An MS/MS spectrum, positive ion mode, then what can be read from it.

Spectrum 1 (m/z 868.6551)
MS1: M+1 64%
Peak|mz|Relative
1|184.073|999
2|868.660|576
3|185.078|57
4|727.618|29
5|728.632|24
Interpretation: Not annotated. It comes off at 267 s. Collision energy 20.

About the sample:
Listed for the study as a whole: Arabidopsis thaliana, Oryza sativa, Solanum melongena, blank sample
Mass spectrometer: Waters XEVO-G2QTOF
Project: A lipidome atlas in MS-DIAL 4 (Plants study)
